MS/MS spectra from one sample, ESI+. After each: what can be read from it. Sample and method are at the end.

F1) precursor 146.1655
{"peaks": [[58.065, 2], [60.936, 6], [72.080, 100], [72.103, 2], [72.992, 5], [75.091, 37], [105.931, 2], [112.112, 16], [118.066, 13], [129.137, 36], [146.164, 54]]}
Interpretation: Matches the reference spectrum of spermidine. Formula C7H19N3, ion [M+H]+, structure C(N)CCNCCCCN. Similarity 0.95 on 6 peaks. Elutes at 53 s.
Fragment ions: 58.065 = C3H8N+; 72.080 = C4H10N+ from *CCCCN; 75.091 = C3H11N2+; 129.137 = C7H17N2+; 146.164 = C7H20N3+ precursor

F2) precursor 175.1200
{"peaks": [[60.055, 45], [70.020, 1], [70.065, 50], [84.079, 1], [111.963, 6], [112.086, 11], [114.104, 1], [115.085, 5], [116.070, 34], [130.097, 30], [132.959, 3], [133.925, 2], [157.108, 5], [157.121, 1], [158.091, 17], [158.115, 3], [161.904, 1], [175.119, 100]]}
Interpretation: Level 2: Arginine | C6H14N4O2 | [M+H]+ | N=C(N)NCCCC(N)C(=O)O. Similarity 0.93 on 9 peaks. Elutes at 56 s.
Fragment ions: 70.065 = C4H8N+; 112.086 = C5H10N3+; 115.085 = C5H11N2O+; 116.070 = C5H10NO2+ from *CCCC(N)C(=O)O; 130.097 = C5H12N3O+; 157.108 = C6H13N4O+; 158.091 = C6H12N3O2+; 175.119 = C6H15N4O2+ precursor

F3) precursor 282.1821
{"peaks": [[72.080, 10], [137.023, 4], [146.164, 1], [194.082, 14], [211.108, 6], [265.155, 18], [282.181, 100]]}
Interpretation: Likely formula C14H23N3O3 ([M+H]+, ion C14H24N3O3+). Elutes at 58 s.
Fragment ions: 72.080 = C4H10N+; 137.023 = C7H5O3+; 194.082 = C10H12NO3+; 211.108 = C10H15N2O3+; 265.155 = C14H21N2O3+; 282.181 = C14H24N3O3+ precursor

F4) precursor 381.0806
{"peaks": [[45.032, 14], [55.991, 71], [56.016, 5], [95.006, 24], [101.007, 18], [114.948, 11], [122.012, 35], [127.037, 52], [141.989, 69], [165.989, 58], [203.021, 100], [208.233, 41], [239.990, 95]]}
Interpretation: Unknown. Elutes at 60 s.

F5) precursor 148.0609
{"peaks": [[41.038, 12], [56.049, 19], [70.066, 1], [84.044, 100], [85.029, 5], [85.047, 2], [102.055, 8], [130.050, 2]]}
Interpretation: C5H9NO4, seen as [M+H]+. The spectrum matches glutamic acid, NC(CCC(=O)O)C(=O)O (MSI level 2). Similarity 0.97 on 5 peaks. Elutes at 62 s.
Fragment ions: 41.038 = C3H5+; 56.049 = C3H6N+; 84.044 = C4H6NO+; 85.029 = C4H5O2+; 102.055 = C4H8NO2+

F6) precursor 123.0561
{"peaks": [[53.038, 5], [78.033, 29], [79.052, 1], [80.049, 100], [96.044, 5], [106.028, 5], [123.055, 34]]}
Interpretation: C6H6N2O, seen as [M+H]+. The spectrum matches Nicotinamide, N=C(O)c1cccnc1 (MSI level 2). No standard was run, so an isomer is possible. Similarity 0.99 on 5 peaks. Elutes at 69 s.
Fragment ions: 53.038 = C4H5+; 78.033 = C5H4N+; 80.049 = C5H6N+; 96.044 = C5H6NO+; 106.028 = C6H4NO+; 123.055 = C6H7N2O+ precursor

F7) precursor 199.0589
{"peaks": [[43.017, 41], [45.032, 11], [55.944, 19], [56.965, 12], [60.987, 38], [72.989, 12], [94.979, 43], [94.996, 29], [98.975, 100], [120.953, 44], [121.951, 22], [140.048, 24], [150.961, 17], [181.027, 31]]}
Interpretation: No confident match or formula. Elutes at 74 s.

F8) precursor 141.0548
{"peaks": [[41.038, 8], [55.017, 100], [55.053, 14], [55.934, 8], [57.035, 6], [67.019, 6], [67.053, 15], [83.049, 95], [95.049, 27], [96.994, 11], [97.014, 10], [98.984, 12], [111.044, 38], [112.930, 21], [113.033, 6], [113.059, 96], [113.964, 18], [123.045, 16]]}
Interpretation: Composition C7H9O3+; not identified further. Elutes at 75 s.
Fragment ions: 41.038 = C3H5+; 55.017 = C3H3O+; 55.053 = C4H7+; 67.019 = C4H3O+; 83.049 = C5H7O+; 95.049 = C6H7O+; 111.044 = C6H7O2+; 113.059 = C6H9O2+

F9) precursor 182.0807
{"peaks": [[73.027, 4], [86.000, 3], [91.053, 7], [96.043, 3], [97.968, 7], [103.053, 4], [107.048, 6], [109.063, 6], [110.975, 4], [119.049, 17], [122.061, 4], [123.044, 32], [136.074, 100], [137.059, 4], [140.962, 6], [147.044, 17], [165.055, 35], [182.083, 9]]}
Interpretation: C9H11NO3, seen as [M+H]+. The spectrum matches Tyrosine, NC(Cc1ccc(O)cc1)C(=O)O (MSI level 2). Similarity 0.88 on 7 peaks. Elutes at 77 s.
Fragment ions: 91.053 = C7H7+; 107.048 = C7H7O+; 119.049 = C8H7O+; 123.044 = C7H7O2+; 136.074 = C8H10NO+; 147.044 = C9H7O2+; 165.055 = C9H9O3+

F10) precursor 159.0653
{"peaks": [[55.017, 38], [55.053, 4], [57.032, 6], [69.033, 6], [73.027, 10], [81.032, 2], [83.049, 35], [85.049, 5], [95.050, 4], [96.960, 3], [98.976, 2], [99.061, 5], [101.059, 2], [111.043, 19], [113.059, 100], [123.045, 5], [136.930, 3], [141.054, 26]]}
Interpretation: Composition C7H11O4+; not identified further. Elutes at 77 s.
Fragment ions: 55.017 = C3H3O+; 69.033 = C4H5O+; 73.027 = C3H5O2+; 83.049 = C5H7O+; 111.043 = C6H7O2+; 113.059 = C6H9O2+; 141.054 = C7H9O3+

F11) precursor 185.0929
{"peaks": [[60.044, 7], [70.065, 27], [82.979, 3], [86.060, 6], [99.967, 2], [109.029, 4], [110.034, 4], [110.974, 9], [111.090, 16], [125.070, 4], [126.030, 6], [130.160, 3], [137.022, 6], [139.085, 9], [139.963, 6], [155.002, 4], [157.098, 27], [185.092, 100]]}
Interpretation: Likely formula C8H12N2O3 ([M+H]+, ion C8H13N2O3+). Elutes at 80 s.
Fragment ions: 60.044 = C2H6NO+; 70.065 = C4H8N+; 86.060 = C4H8NO+; 111.090 = C6H11N2+; 125.070 = C6H9N2O+; 126.030 = C6H6O3+•; 139.085 = C7H11N2O+; 185.092 = C8H13N2O3+ precursor

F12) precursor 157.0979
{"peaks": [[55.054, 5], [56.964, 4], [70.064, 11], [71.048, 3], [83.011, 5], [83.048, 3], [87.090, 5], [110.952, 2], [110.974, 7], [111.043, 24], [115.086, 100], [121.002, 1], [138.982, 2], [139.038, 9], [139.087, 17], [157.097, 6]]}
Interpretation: Composition C7H13N2O2+; not identified further. Elutes at 81 s.
Fragment ions: 55.054 = C4H7+; 70.064 = C4H8N+; 87.090 = C4H11N2+; 111.043 = C6H7O2+; 115.086 = C5H11N2O+; 139.087 = C7H11N2O+; 157.097 = C7H13N2O2+ precursor

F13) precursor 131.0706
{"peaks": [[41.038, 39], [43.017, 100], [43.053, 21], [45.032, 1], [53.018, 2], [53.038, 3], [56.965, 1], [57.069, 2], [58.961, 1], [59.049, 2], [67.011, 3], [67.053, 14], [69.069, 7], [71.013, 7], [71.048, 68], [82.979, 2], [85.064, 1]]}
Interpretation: Likely formula C6H10O3 ([M+H]+, ion C6H11O3+). Elutes at 91 s.
Fragment ions: 41.038 = C3H5+; 43.017 = C2H3O+; 43.053 = C3H7+; 67.053 = C5H7+; 69.069 = C5H9+; 71.013 = C3H3O2+; 71.048 = C4H7O+
Possible structures for C6H10O3 [M+H]+ (probability): Mevalolactone, CC1(O)CCOC(=O)C1: 21%; 3-Oxohexanoic acid, CCCC(=O)CC(=O)O: 5%; 3,4,5,6-Tetrahydro-4-hydroxy-6-methyl-2H-pyran-2-one, CC1CC(O)CC(=O)O1: 5%; not listed: 69%

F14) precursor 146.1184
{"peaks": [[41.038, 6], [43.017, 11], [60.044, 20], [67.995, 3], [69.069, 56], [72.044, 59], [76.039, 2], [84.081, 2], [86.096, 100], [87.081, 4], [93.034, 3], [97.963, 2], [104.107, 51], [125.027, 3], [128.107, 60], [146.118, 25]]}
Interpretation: Composition C7H16NO2+; not identified further. Elutes at 92 s.
Fragment ions: 41.038 = C3H5+; 43.017 = C2H3O+; 60.044 = C2H6NO+; 69.069 = C5H9+; 72.044 = C3H6NO+; 86.096 = C5H12N+; 87.081 = C5H11O+; 104.107 = C5H14NO+; 128.107 = C7H14NO+; 146.118 = C7H16NO2+ precursor

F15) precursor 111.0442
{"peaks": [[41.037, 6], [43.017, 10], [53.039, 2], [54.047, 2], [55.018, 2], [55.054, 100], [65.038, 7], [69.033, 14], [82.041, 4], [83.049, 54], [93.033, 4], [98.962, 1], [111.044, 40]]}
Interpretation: Likely formula C6H6O2 ([M+H]+, ion C6H7O2+). Elutes at 92 s.
Fragment ions: 43.017 = C2H3O+; 55.054 = C4H7+; 65.038 = C5H5+; 69.033 = C4H5O+; 83.049 = C5H7O+; 111.044 = C6H7O2+ precursor
Possible structures for C6H6O2 [M+H]+ (probability): 2-Furanacetaldehyde, O=CCc1ccco1: 39%; Hydroquinone, Oc1ccc(O)cc1: 5%; Resorcinol, Oc1cccc(O)c1: 4%; 2-(furan-3-yl)acetaldehyde, O=CCc1ccoc1: 3%; not listed: 49%

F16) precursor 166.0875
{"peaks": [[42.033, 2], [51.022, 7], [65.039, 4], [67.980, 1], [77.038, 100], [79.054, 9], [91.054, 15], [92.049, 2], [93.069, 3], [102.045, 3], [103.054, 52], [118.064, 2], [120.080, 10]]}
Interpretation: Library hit: Phenylalanine; C9H11NO2; [M+H]+; NC(Cc1ccccc1)C(=O)O. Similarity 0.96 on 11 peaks. Elutes at 94 s.
Fragment ions: 42.033 = C2H4N+; 51.022 = C4H3+; 65.039 = C5H5+; 77.038 = C6H5+ phenyl; 79.054 = C6H7+ from *c1ccccc1; 91.054 = C7H7+ benzyl/tropylium; 93.069 = C7H9+ from *Cc1ccccc1; 103.054 = C8H7+; 118.064 = C8H8N+; 120.080 = C8H10N+ phenylalanine immonium

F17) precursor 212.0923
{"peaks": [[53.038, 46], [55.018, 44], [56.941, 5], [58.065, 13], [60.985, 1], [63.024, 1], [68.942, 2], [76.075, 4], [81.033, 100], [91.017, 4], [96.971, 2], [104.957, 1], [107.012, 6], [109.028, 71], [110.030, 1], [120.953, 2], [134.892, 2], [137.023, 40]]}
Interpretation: Likely formula C10H13NO4 ([M+H]+, ion C10H14NO4+). Elutes at 98 s.
Fragment ions: 53.038 = C4H5+; 55.018 = C3H3O+; 58.065 = C3H8N+; 81.033 = C5H5O+; 109.028 = C6H5O2+; 137.023 = C7H5O3+
Possible structures for C10H13NO4 [M+H]+ (probability): 2,3-dihydroxy-N-(3-hydroxypropyl)benzamide, O=C(NCCCO)c1cccc(O)c1O: 32%; 2,5-dihydroxy-N-(2-hydroxypropyl)benzamide, CC(O)CNC(=O)c1cc(O)ccc1O: 4%; 2,5-dihydroxy-N-(3-hydroxypropyl)benzamide, O=C(NCCCO)c1cc(O)ccc1O (in silico): 4%; not listed: 60%

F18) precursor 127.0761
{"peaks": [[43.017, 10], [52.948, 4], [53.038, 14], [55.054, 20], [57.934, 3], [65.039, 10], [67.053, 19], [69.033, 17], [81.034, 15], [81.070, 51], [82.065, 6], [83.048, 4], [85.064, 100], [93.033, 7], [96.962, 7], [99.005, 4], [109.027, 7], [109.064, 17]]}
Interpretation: Composition C7H11O2+; not identified further. Elutes at 106 s.
Fragment ions: 43.017 = C2H3O+; 53.038 = C4H5+; 55.054 = C4H7+; 65.039 = C5H5+; 67.053 = C5H7+; 69.033 = C4H5O+; 81.034 = C5H5O+; 81.070 = C6H9+; 83.048 = C5H7O+; 85.064 = C5H9O+; 93.033 = C6H5O+; 109.064 = C7H9O+

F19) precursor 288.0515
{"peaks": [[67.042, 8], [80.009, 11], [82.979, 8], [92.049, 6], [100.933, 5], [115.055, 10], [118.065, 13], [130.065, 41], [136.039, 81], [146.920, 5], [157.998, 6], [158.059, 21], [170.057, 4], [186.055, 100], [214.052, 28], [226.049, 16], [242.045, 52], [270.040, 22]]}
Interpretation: Likely formula C14H9NO6 ([M+H]+, ion C14H10NO6+). Elutes at 109 s.
Fragment ions: 92.049 = C6H6N+; 115.055 = C9H7+; 136.039 = C7H6NO2+; 158.059 = C10H8NO+; 186.055 = C11H8NO2+; 226.049 = C13H8NO3+; 242.045 = C13H8NO4+; 270.040 = C14H8NO5+
Possible structures for C14H9NO6 [M+H]+ (probability): Cc1cc2oc3cc(O)c(O)c(C(=O)O)c3c(=O)c2cn1: 46%; not listed: 54%

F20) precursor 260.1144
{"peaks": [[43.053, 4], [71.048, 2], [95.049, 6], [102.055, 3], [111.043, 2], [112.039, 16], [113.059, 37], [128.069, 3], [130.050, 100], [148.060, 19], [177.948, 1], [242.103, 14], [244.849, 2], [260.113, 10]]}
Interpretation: Likely formula C11H17NO6 ([M+H]+, ion C11H18NO6+). Elutes at 111 s.
Fragment ions: 95.049 = C6H7O+; 112.039 = C5H6NO2+; 113.059 = C6H9O2+; 130.050 = C5H8NO3+; 148.060 = C5H10NO4+; 242.103 = C11H16NO5+; 260.113 = C11H18NO6+ precursor

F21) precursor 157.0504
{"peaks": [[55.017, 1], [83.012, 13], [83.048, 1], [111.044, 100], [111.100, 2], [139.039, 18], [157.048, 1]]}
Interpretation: Likely formula C7H8O4 ([M+H]+, ion C7H9O4+). Elutes at 112 s.
Fragment ions: 83.012 = C4H3O2+; 111.044 = C6H7O2+; 139.039 = C7H7O3+; 157.048 = C7H9O4+ precursor
Possible structures for C7H8O4 [M+H]+ (probability): Deoxypatulinic acid, O=C(O)CC1=COCCC1=O: 24%; 4,7-dioxohept-5-enoic acid, O=CC=CC(=O)CCC(=O)O: 7%; not listed: 69%

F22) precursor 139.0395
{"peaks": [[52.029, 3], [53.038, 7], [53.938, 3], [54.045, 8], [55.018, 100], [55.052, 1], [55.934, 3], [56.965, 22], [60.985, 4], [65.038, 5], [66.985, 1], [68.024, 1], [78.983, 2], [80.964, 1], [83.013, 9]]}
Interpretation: Composition C7H7O3+; not identified further. Elutes at 114 s.
Fragment ions: 53.038 = C4H5+; 55.018 = C3H3O+; 65.038 = C5H5+; 83.013 = C4H3O2+
Possible structures for C7H6O3 [M+H]+ (probability): C#CCOC(=O)C=CC=O (in silico): 12%; not listed: 88%

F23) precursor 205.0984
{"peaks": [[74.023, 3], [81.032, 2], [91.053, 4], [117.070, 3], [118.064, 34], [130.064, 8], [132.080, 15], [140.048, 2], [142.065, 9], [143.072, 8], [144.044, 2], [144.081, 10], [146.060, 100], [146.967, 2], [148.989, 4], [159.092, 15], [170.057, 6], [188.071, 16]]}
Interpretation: Tryptophan, C11H12N2O2, [M+H]+, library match (level 2). SMILES c1(CC(N)C(=O)O)c[nH]c2ccccc12 Stereochemistry is not determined. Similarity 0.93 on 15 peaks. Elutes at 124 s.
Fragment ions: 74.023 = C2H4NO2+; 91.053 = C7H7+; 117.070 = C9H9+; 118.064 = C8H8N+ from *c1c[nH]c2ccccc12; 130.064 = C9H8N+ indolylmethyl (quinolinium); 132.080 = C9H10N+ from *Cc1c[nH]c2ccccc12; 142.065 = C10H8N+; 144.044 = C9H6NO+; 144.081 = C10H10N+; 146.060 = C9H8NO+; 159.092 = C10H11N2+ tryptophan immonium; 188.071 = C11H10NO2+

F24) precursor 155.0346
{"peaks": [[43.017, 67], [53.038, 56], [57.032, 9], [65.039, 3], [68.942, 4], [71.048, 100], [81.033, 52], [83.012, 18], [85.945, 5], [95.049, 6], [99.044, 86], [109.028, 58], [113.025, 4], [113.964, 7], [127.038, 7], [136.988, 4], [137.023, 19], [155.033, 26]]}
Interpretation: Likely formula C7H6O4 ([M+H]+, ion C7H7O4+). Likely class: Pyrans. Elutes at 126 s.
Fragment ions: 43.017 = C2H3O+; 53.038 = C4H5+; 57.032 = C3H5O+; 71.048 = C4H7O+; 81.033 = C5H5O+; 83.012 = C4H3O2+; 99.044 = C5H7O2+; 109.028 = C6H5O2+; 127.038 = C6H7O3+; 137.023 = C7H5O3+; 155.033 = C7H7O4+ precursor
Possible structures for C7H6O4 [M+H]+ (probability): Terreic acid, CC1=C(O)C(=O)C2OC2C1=O: 15%; patulin, O=C1C=C2C(=CCOC2O)O1: 8%; neopatulin, O=C1C=C2COC(O)C=C2O1: 4%; not listed: 73%

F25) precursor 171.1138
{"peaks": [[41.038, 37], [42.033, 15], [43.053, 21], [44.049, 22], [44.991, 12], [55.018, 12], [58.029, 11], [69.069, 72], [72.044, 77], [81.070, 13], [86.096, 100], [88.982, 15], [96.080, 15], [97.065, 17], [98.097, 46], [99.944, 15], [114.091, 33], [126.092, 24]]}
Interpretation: Likely formula C8H14N2O2 ([M+H]+, ion C8H15N2O2+). Elutes at 128 s.
Fragment ions: 41.038 = C3H5+; 42.033 = C2H4N+; 43.053 = C3H7+; 44.049 = C2H6N+; 55.018 = C3H3O+; 58.029 = C2H4NO+; 69.069 = C5H9+; 72.044 = C3H6NO+; 81.070 = C6H9+; 86.096 = C5H12N+; 96.080 = C6H10N+; 97.065 = C6H9O+; 98.097 = C6H12N+; 114.091 = C6H12NO+; 126.092 = C7H12NO+
Possible structures for C8H14N2O2 [M+H]+ (probability): 3-(2-methylpropyl)piperazine-2,5-dione, CC(C)CC1NC(=O)CNC1=O: 23%; not listed: 77%

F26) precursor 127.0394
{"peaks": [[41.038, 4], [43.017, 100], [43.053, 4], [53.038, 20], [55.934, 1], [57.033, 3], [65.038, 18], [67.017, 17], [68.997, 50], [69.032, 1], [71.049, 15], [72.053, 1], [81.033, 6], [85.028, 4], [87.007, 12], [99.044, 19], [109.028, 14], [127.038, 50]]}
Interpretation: Composition C6H7O3+; not identified further. Likely class: Pyrans. Elutes at 128 s.
Fragment ions: 41.038 = C3H5+; 43.017 = C2H3O+; 43.053 = C3H7+; 53.038 = C4H5+; 65.038 = C5H5+; 67.017 = C4H3O+; 68.997 = C3HO2+; 71.049 = C4H7O+; 81.033 = C5H5O+; 85.028 = C4H5O2+; 87.007 = C3H3O3+; 99.044 = C5H7O2+; 109.028 = C6H5O2+; 127.038 = C6H7O3+ precursor

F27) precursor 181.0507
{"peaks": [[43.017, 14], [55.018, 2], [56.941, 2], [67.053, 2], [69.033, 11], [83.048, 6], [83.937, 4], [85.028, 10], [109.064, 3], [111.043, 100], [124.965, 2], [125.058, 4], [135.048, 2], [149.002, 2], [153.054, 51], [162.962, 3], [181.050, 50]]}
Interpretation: Composition C9H9O4+; not identified further. Elutes at 136 s.
Fragment ions: 43.017 = C2H3O+; 69.033 = C4H5O+; 83.048 = C5H7O+; 85.028 = C4H5O2+; 111.043 = C6H7O2+; 153.054 = C8H9O3+; 181.050 = C9H9O4+ precursor

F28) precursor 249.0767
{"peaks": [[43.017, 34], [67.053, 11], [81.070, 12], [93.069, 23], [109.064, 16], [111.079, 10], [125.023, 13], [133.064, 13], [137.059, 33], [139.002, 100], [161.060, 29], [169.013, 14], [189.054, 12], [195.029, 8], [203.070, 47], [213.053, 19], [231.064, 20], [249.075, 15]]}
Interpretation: Likely formula C13H12O5 ([M+H]+, ion C13H13O5+). Elutes at 138 s.
Fragment ions: 43.017 = C2H3O+; 67.053 = C5H7+; 81.070 = C6H9+; 93.069 = C7H9+; 109.064 = C7H9O+; 125.023 = C6H5O3+; 133.064 = C9H9O+; 137.059 = C8H9O2+; 161.060 = C10H9O2+; 169.013 = C7H5O5+; 189.054 = C11H9O3+; 195.029 = C9H7O5+; 203.070 = C12H11O3+; 213.053 = C13H9O3+; 231.064 = C13H11O4+; 249.075 = C13H13O5+ precursor

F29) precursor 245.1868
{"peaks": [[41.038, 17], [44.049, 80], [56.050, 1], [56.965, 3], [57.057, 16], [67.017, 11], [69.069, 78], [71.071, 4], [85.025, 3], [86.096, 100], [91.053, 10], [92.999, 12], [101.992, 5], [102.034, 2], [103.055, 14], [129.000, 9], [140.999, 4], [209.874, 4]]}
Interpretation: Likely formula C12H24N2O3 ([M+H]+, ion C12H25N2O3+). Elutes at 141 s.
Fragment ions: 41.038 = C3H5+; 44.049 = C2H6N+; 67.017 = C4H3O+; 69.069 = C5H9+; 86.096 = C5H12N+; 91.053 = C7H7+; 103.055 = C8H7+

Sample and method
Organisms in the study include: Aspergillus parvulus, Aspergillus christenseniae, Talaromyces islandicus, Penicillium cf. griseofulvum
Mass spectrometer: 6545 Q-TOF LC/MS
Study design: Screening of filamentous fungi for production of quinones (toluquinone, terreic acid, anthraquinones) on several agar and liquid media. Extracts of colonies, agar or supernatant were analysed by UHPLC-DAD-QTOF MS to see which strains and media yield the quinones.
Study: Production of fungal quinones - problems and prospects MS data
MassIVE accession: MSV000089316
